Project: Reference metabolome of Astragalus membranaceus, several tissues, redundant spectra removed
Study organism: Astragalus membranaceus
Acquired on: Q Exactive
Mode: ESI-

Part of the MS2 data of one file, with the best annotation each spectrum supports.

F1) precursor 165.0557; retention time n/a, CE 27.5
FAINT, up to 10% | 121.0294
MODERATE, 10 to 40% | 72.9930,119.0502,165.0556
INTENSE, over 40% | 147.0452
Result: Ion formula C9H9O3-; adduct and structure open.
Annotated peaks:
  165.0556: C9H9O3- (precursor)
  147.0452: C9H7O2- (H2O lost)
  121.0294: C7H5O2- (C2H4O lost)
  119.0502: C8H7O- (CH2O2 lost)
  72.9930: C2HO3- (C7H8 lost)

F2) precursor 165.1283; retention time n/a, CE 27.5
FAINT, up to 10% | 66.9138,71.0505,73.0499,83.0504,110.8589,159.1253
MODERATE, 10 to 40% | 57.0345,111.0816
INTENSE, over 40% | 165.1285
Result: Likely formula C11H18O ([M-H]-, ion C11H17O-).
Annotated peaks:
  165.1285: C11H17O- (precursor)
  111.0816: C7H11O- (C4H6 lost)
  83.0504: C5H7O- (C6H10 lost)
  71.0505: C4H7O- (C7H10 lost)
  57.0345: C3H5O-

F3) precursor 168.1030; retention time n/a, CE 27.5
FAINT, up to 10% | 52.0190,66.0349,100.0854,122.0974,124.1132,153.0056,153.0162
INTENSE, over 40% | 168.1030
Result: Ion formula C9H14NO2-; adduct and structure open.
Annotated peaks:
  168.1030: C9H14NO2- (precursor)
  124.1132: C8H14N- (CO2 lost)
  122.0974: C8H12N- (CH2O2 lost)
  66.0349: C4H4N-
  52.0190: C3H2N-

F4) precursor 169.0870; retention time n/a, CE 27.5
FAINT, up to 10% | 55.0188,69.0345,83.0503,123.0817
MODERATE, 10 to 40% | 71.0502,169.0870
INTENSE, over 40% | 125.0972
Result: Formula only (level 4): ion C9H13O3-; adduct uncertain.
Annotated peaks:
  169.0870: C9H13O3- (precursor)
  125.0972: C8H13O- (CO2 lost)
  123.0817: C8H11O- (CH2O2 lost)
  83.0503: C5H7O- (C4H6O2 lost)
  71.0502: C4H7O- (C5H6O2 lost)
  69.0345: C4H5O-

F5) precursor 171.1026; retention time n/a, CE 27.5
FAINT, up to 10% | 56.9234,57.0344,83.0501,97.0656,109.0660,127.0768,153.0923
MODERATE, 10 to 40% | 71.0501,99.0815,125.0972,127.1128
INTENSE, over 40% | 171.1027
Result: Ion formula C9H15O3-; adduct and structure open.
Annotated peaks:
  171.1027: C9H15O3- (precursor)
  153.0923: C9H13O2- (H2O lost)
  127.1128: C8H15O- (CO2 lost)
  127.0768: C7H11O2- (C2H4O lost)
  125.0972: C8H13O- (CH2O2 lost)
  99.0815: C6H11O- (C3H4O2 lost)
  71.0501: C4H7O-
